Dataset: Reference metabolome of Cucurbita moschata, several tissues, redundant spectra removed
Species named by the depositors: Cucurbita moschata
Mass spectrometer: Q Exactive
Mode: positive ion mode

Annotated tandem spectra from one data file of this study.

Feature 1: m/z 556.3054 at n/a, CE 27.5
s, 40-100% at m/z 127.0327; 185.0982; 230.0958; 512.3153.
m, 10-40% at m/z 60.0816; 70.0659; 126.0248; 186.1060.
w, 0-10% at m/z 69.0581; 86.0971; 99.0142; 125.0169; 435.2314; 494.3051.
Unassigned.

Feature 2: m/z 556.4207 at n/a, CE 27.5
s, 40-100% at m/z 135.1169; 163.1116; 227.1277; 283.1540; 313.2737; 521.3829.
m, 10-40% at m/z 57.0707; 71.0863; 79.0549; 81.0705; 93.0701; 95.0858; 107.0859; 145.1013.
Ion C31H58NO7+, likely [M+NH4]+ of C31H54O7; structure open. Estimated probability 0.98.
Fragment ions: 313.2737 = C19H37O3+ | 283.1540 = C15H23O5+ | 227.1277 = C12H19O4+ | 163.1116 = C11H15O+ | 145.1013 = C11H13+ | 135.1169 = C10H15+ | 107.0859 = C8H11+ | 95.0858 = C7H11+ | 93.0701 = C7H9+ | 81.0705 = C6H9+ | 79.0549 = C6H7+ | 71.0863 = C5H11+ | 57.0707 = C4H9+

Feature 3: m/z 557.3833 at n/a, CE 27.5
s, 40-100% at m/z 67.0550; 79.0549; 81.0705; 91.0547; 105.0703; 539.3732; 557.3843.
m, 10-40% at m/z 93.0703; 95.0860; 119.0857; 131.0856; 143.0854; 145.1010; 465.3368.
Composition C34H53O6+; not identified further. Estimated probability 1.00.
Fragment ions: 557.3843 = C34H53O6+ (precursor) | 539.3732 = C34H51O5+ (loss of H2O) | 465.3368 = C31H45O3+ (loss of C3H8O3) | 145.1010 = C11H13+ | 143.0854 = C11H11+ | 131.0856 = C10H11+ | 119.0857 = C9H11+ | 105.0703 = C8H9+ | 95.0860 = C7H11+ | 93.0703 = C7H9+ | 91.0547 = C7H7+ | 81.0705 = C6H9+ | 79.0549 = C6H7+ | 67.0550 = C5H7+

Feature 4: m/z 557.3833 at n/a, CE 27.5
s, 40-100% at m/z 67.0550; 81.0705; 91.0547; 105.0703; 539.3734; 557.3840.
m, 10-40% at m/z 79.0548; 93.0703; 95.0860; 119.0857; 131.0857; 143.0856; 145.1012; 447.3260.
Composition C34H53O6+; not identified further. Estimated probability 1.00.
Fragment ions: 557.3840 = C34H53O6+ (precursor) | 539.3734 = C34H51O5+ (loss of H2O) | 447.3260 = C31H43O2+ (loss of C3H10O4) | 145.1012 = C11H13+ | 143.0856 = C11H11+ | 131.0857 = C10H11+ | 119.0857 = C9H11+ | 105.0703 = C8H9+ | 95.0860 = C7H11+ | 93.0703 = C7H9+ | 91.0547 = C7H7+ | 81.0705 = C6H9+ | 79.0548 = C6H7+ | 67.0550 = C5H7+

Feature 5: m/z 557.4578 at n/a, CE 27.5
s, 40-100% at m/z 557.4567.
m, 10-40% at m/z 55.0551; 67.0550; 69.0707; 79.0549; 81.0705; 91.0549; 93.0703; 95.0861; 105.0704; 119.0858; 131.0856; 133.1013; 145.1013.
Composition C36H61O4+; not identified further. Estimated probability 1.00.
Fragment ions: 557.4567 = C36H61O4+ (precursor) | 145.1013 = C11H13+ | 133.1013 = C10H13+ | 131.0856 = C10H11+ | 119.0858 = C9H11+ | 105.0704 = C8H9+ | 95.0861 = C7H11+ | 93.0703 = C7H9+ | 91.0549 = C7H7+ | 81.0705 = C6H9+ | 79.0549 = C6H7+ | 69.0707 = C5H9+ | 67.0550 = C5H7+ | 55.0551 = C4H7+

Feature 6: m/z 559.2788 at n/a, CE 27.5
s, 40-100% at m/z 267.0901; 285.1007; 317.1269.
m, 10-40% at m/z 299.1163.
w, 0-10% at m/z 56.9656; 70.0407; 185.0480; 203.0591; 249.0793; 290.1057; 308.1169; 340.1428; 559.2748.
Unknown.

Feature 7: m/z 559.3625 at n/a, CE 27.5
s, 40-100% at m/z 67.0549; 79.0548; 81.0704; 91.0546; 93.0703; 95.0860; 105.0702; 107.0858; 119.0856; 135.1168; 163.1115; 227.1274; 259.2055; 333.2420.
Composition C33H51O7+; not identified further. Estimated probability 0.96.
Fragment ions: 259.2055 = C18H27O+ | 227.1274 = C12H19O4+ | 163.1115 = C11H15O+ | 135.1168 = C10H15+ | 119.0856 = C9H11+ | 107.0858 = C8H11+ | 105.0702 = C8H9+ | 95.0860 = C7H11+ | 93.0703 = C7H9+ | 91.0546 = C7H7+ | 81.0704 = C6H9+ | 79.0548 = C6H7+ | 67.0549 = C5H7+

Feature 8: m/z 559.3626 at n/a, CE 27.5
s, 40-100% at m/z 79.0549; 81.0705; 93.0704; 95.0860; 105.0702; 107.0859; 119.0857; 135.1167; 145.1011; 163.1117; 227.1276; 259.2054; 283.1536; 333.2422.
Composition C33H51O7+; not identified further. Estimated probability 0.96.
Fragment ions: 259.2054 = C18H27O+ | 227.1276 = C12H19O4+ | 163.1117 = C11H15O+ | 145.1011 = C11H13+ | 135.1167 = C10H15+ | 119.0857 = C9H11+ | 107.0859 = C8H11+ | 105.0702 = C8H9+ | 95.0860 = C7H11+ | 93.0704 = C7H9+ | 81.0705 = C6H9+ | 79.0549 = C6H7+

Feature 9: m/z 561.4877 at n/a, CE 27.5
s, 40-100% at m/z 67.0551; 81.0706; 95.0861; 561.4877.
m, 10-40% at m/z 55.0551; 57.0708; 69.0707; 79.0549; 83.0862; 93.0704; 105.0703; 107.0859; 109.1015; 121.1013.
Composition C36H65O4+; not identified further. Estimated probability 1.00.
Candidates for C36H66O5 [M+H-H2O]+, with the chance of each: CCCCCCC(O)CC=CCCCCCCCC(=O)OC(=O)CCCCCCCC=CCC(O)CCCCCC: 4% | CCCCCC=CCC(CCCCCCCCC(=O)O)OC(CC=CCCCCC)CCCCCCCCC(=O)O: 4% | CCCCCCC(CC=CCCCCCCCC(=O)O)OC(CC=CCCCCCCCC(=O)O)CCCCCC: 4% | CCCCCCC(O)CC=CCCCCCCCC(=O)OC(CC=CCCCCCCCC(=O)O)CCCCCC: 3% | none of these: 85%
Fragment ions: 561.4877 = C36H65O4+ (precursor) | 121.1013 = C9H13+ | 109.1015 = C8H13+ | 107.0859 = C8H11+ | 105.0703 = C8H9+ | 95.0861 = C7H11+ | 93.0704 = C7H9+ | 83.0862 = C6H11+ | 81.0706 = C6H9+ | 79.0549 = C6H7+ | 69.0707 = C5H9+ | 67.0551 = C5H7+ | 57.0708 = C4H9+ | 55.0551 = C4H7+

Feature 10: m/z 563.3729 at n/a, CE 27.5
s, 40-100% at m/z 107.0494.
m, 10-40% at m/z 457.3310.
No confident match or formula.

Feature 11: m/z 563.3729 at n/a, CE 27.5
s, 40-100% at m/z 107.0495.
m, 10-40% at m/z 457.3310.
No annotation.

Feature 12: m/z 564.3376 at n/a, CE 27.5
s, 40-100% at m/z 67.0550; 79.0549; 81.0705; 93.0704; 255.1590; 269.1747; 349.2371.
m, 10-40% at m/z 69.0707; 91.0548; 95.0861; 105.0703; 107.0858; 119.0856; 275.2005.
Ion C27H50NO11+, likely [M+NH4]+ of C27H46O11; structure open. Estimated probability 0.95.
Fragment ions: 275.2005 = C18H27O2+ | 269.1747 = C15H25O4+ | 255.1590 = C14H23O4+ | 119.0856 = C9H11+ | 107.0858 = C8H11+ | 105.0703 = C8H9+ | 95.0861 = C7H11+ | 93.0704 = C7H9+ | 91.0548 = C7H7+ | 81.0705 = C6H9+ | 79.0549 = C6H7+ | 69.0707 = C5H9+ | 67.0550 = C5H7+

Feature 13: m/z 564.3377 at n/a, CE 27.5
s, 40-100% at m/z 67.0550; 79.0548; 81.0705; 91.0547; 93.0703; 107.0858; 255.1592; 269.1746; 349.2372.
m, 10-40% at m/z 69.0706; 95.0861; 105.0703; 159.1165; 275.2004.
Ion C27H50NO11+, likely [M+NH4]+ of C27H46O11; structure open. Estimated probability 0.95.
Fragment ions: 275.2004 = C18H27O2+ | 269.1746 = C15H25O4+ | 255.1592 = C14H23O4+ | 159.1165 = C12H15+ | 107.0858 = C8H11+ | 105.0703 = C8H9+ | 95.0861 = C7H11+ | 93.0703 = C7H9+ | 91.0547 = C7H7+ | 81.0705 = C6H9+ | 79.0548 = C6H7+ | 69.0706 = C5H9+ | 67.0550 = C5H7+

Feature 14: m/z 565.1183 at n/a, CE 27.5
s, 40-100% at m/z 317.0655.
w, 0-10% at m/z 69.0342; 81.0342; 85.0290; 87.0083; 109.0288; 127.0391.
Isorhamnetin 3-(6''-malonylglucoside), COc1cc(-c2oc3cc(O)cc(O)c3c(=O)c2OC2OC(COC(=O)CC(=O)O)C(O)C(O)C2O)ccc1O or a close isomer (C25H24O15, [M+H]+). Estimated probability 0.91.
Candidates for C25H24O15 [M+H]+, with the chance of each: Isorhamnetin 3-(6''-malonylglucoside), COc1cc(-c2oc3cc(O)cc(O)c3c(=O)c2OC2OC(COC(=O)CC(=O)O)C(O)C(O)C2O)ccc1O: 48% | none of these: 52%
Fragment ions: 317.0655 = C16H13O7+ | 127.0391 = C6H7O3+ | 109.0288 = C6H5O2+ | 87.0083 = C3H3O3+ | 85.0290 = C4H5O2+ | 81.0342 = C5H5O+ | 69.0342 = C4H5O+

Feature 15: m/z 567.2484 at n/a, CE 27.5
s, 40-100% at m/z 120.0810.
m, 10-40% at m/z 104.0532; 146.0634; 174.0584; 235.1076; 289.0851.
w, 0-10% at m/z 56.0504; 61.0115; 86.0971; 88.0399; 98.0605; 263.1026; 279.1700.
Composition C26H39N4O8S+; not identified further. Estimated probability 0.99.
Fragment ions: 263.1026 = C13H15N2O4+ | 235.1076 = C12H15N2O3+ | 174.0584 = C7H12NO2S+ | 146.0634 = C6H12NOS+ | 120.0810 = C8H10N+ | 104.0532 = C4H10NS+ | 98.0605 = C5H8NO+ | 88.0399 = C3H6NO2+ | 86.0971 = C5H12N+ | 61.0115 = C2H5S+ | 56.0504 = C3H6N+

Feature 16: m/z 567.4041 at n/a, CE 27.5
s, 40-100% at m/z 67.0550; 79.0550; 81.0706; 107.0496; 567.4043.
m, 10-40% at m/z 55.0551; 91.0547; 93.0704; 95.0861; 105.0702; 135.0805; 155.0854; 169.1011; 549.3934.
Composition C36H55O5+; not identified further. Estimated probability 0.97.
Fragment ions: 567.4043 = C36H55O5+ (precursor) | 169.1011 = C13H13+ | 155.0854 = C12H11+ | 135.0805 = C9H11O+ | 107.0496 = C7H7O+ | 105.0702 = C8H9+ | 95.0861 = C7H11+ | 93.0704 = C7H9+ | 91.0547 = C7H7+ | 81.0706 = C6H9+ | 79.0550 = C6H7+ | 67.0550 = C5H7+ | 55.0551 = C4H7+

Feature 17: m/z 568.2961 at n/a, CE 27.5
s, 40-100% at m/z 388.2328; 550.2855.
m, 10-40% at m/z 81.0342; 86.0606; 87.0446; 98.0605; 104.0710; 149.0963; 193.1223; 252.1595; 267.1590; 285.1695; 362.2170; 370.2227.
Composition C25H46NO13+; not identified further. Estimated probability 0.97.
Fragment ions: 550.2855 = C25H44NO12+ (loss of H2O) | 370.2227 = C19H32NO6+ (loss of C6H14O7) | 285.1695 = C15H25O5+ | 267.1590 = C15H23O4+ | 252.1595 = C14H22NO3+ | 193.1223 = C12H17O2+ | 149.0963 = C10H13O+ | 104.0710 = C4H10NO2+ | 98.0605 = C5H8NO+ | 87.0446 = C4H7O2+ | 86.0606 = C4H8NO+ | 81.0342 = C5H5O+

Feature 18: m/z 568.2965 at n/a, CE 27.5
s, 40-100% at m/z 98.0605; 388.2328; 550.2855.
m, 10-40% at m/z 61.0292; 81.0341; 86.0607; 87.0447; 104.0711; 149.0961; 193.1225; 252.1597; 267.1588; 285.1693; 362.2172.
Composition C25H46NO13+; not identified further. Estimated probability 0.97.
Fragment ions: 550.2855 = C25H44NO12+ (loss of H2O) | 388.2328 = C19H34NO7+ (loss of C6H12O6) | 362.2172 = C17H32NO7+ | 267.1588 = C15H23O4+ | 252.1597 = C14H22NO3+ | 193.1225 = C12H17O2+ | 149.0961 = C10H13O+ | 104.0711 = C4H10NO2+ | 98.0605 = C5H8NO+ | 87.0447 = C4H7O2+ | 86.0607 = C4H8NO+ | 81.0341 = C5H5O+ | 61.0292 = C2H5O2+

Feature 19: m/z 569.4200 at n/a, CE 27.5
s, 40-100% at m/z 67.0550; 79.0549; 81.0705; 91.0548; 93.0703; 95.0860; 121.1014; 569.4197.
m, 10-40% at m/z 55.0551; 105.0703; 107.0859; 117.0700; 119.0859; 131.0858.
Composition C36H57O5+; not identified further. Estimated probability 0.94.
Fragment ions: 569.4197 = C36H57O5+ (precursor) | 131.0858 = C10H11+ | 121.1014 = C9H13+ | 119.0859 = C9H11+ | 117.0700 = C9H9+ | 107.0859 = C8H11+ | 105.0703 = C8H9+ | 95.0860 = C7H11+ | 93.0703 = C7H9+ | 91.0548 = C7H7+ | 81.0705 = C6H9+ | 79.0549 = C6H7+ | 67.0550 = C5H7+ | 55.0551 = C4H7+

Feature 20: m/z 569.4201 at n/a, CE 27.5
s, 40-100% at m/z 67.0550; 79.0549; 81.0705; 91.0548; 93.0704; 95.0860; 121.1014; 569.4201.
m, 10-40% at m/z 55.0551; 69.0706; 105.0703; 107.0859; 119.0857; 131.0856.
Composition C36H57O5+; not identified further. Estimated probability 0.94.
Fragment ions: 569.4201 = C36H57O5+ (precursor) | 131.0856 = C10H11+ | 121.1014 = C9H13+ | 119.0857 = C9H11+ | 107.0859 = C8H11+ | 105.0703 = C8H9+ | 95.0860 = C7H11+ | 93.0704 = C7H9+ | 91.0548 = C7H7+ | 81.0705 = C6H9+ | 79.0549 = C6H7+ | 69.0706 = C5H9+ | 67.0550 = C5H7+ | 55.0551 = C4H7+

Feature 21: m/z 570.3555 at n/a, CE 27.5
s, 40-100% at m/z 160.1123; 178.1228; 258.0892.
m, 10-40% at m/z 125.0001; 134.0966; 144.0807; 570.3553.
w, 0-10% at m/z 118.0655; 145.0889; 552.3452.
Ion formula probably C30H53NO7P+. Estimated probability 0.56.
Fragment ions: 570.3553 = C30H53NO7P+ (precursor) | 552.3452 = C30H51NO6P+ (loss of H2O) | 258.0892 = C11H17NO4P+ | 178.1228 = C11H16NO+ | 160.1123 = C11H14N+ | 144.0807 = C10H10N+ | 134.0966 = C9H12N+ | 125.0001 = C2H6O4P+ | 118.0655 = C8H8N+

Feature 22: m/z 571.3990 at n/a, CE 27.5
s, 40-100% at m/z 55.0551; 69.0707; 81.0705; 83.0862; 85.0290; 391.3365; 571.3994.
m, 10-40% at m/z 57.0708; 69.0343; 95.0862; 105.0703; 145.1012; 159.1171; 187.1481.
Composition C35H55O6+; not identified further. Estimated probability 0.93.
Fragment ions: 571.3994 = C35H55O6+ (precursor) | 391.3365 = C29H43+ (loss of C6H12O6) | 187.1481 = C14H19+ | 159.1171 = C12H15+ | 145.1012 = C11H13+ | 105.0703 = C8H9+ | 95.0862 = C7H11+ | 85.0290 = C4H5O2+ | 83.0862 = C6H11+ | 81.0705 = C6H9+ | 69.0707 = C5H9+ | 69.0343 = C4H5O+ | 57.0708 = C4H9+ | 55.0551 = C4H7+

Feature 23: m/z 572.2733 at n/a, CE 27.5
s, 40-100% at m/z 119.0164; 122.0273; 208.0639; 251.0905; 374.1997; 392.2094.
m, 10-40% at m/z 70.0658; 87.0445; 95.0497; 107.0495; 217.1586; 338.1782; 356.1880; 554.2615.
Precursor ion composition C26H35FN9O5+; no structure assigned.
Fragment ions: 251.0905 = C6H12FN6O4+ | 208.0639 = C8H7FN5O+ | 122.0273 = C6H3FN2+• | 107.0495 = C7H7O+ | 87.0445 = C4H7O2+ | 70.0658 = C4H8N+

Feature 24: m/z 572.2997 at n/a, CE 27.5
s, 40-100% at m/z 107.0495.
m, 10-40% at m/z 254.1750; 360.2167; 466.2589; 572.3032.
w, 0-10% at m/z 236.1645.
No confident match or formula.

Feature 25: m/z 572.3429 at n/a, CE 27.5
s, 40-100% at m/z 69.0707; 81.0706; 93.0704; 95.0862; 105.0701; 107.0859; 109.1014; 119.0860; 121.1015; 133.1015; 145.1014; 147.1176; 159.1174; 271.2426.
Composition C29H50NO10+; not identified further. Estimated probability 0.98.
Fragment ions: 271.2426 = C20H31+ | 159.1174 = C12H15+ | 147.1176 = C11H15+ | 145.1014 = C11H13+ | 133.1015 = C10H13+ | 121.1015 = C9H13+ | 119.0860 = C9H11+ | 109.1014 = C8H13+ | 107.0859 = C8H11+ | 105.0701 = C8H9+ | 95.0862 = C7H11+ | 93.0704 = C7H9+ | 81.0706 = C6H9+ | 69.0707 = C5H9+

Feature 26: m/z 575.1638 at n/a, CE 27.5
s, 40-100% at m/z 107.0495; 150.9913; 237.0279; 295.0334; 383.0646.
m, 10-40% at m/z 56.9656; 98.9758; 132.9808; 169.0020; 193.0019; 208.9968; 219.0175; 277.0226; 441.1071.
Unknown.

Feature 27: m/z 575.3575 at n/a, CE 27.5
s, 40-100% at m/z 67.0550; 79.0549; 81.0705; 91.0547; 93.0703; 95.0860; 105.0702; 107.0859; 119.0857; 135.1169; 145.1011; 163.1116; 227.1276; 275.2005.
Composition C33H51O8+; not identified further. Estimated probability 0.93.
Fragment ions: 275.2005 = C18H27O2+ | 227.1276 = C12H19O4+ | 163.1116 = C11H15O+ | 145.1011 = C11H13+ | 135.1169 = C10H15+ | 119.0857 = C9H11+ | 107.0859 = C8H11+ | 105.0702 = C8H9+ | 95.0860 = C7H11+ | 93.0703 = C7H9+ | 91.0547 = C7H7+ | 81.0705 = C6H9+ | 79.0549 = C6H7+ | 67.0550 = C5H7+

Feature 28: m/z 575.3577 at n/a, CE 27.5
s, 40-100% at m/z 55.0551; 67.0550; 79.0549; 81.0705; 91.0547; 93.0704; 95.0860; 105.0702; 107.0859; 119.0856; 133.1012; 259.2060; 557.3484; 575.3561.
Composition C33H51O8+; not identified further. Estimated probability 0.93.
Fragment ions: 575.3561 = C33H51O8+ (precursor) | 557.3484 = C33H49O7+ (loss of H2O) | 259.2060 = C18H27O+ | 133.1012 = C10H13+ | 119.0856 = C9H11+ | 107.0859 = C8H11+ | 105.0702 = C8H9+ | 95.0860 = C7H11+ | 93.0704 = C7H9+ | 91.0547 = C7H7+ | 81.0705 = C6H9+ | 79.0549 = C6H7+ | 67.0550 = C5H7+ | 55.0551 = C4H7+

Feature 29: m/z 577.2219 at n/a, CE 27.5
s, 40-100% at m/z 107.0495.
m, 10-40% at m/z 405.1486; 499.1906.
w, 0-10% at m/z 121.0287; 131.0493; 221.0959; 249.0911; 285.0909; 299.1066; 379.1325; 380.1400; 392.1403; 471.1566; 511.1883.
Unknown.

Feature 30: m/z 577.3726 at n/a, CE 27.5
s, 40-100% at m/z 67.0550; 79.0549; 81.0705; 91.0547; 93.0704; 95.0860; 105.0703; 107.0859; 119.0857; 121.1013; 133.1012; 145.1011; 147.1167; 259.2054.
Composition C33H53O8+; not identified further. Estimated probability 0.99.
Fragment ions: 259.2054 = C18H27O+ | 147.1167 = C11H15+ | 145.1011 = C11H13+ | 133.1012 = C10H13+ | 121.1013 = C9H13+ | 119.0857 = C9H11+ | 107.0859 = C8H11+ | 105.0703 = C8H9+ | 95.0860 = C7H11+ | 93.0704 = C7H9+ | 91.0547 = C7H7+ | 81.0705 = C6H9+ | 79.0549 = C6H7+ | 67.0550 = C5H7+

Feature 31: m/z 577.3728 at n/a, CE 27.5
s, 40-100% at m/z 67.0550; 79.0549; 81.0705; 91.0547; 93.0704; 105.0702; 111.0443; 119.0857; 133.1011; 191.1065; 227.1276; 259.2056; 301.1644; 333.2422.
Composition C33H53O8+; not identified further. Estimated probability 0.99.
Fragment ions: 259.2056 = C18H27O+ | 227.1276 = C12H19O4+ | 191.1065 = C12H15O2+ | 133.1011 = C10H13+ | 119.0857 = C9H11+ | 111.0443 = C6H7O2+ | 105.0702 = C8H9+ | 93.0704 = C7H9+ | 91.0547 = C7H7+ | 81.0705 = C6H9+ | 79.0549 = C6H7+ | 67.0550 = C5H7+

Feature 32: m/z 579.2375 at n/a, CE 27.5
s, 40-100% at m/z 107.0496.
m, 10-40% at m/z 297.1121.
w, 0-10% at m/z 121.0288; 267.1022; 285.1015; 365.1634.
Unassigned.

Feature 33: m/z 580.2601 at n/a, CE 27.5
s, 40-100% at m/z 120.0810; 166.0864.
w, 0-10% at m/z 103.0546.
Level 4: C25H42NO14+.
Fragment ions: 166.0864 = C9H12NO2+ | 103.0546 = C8H7+
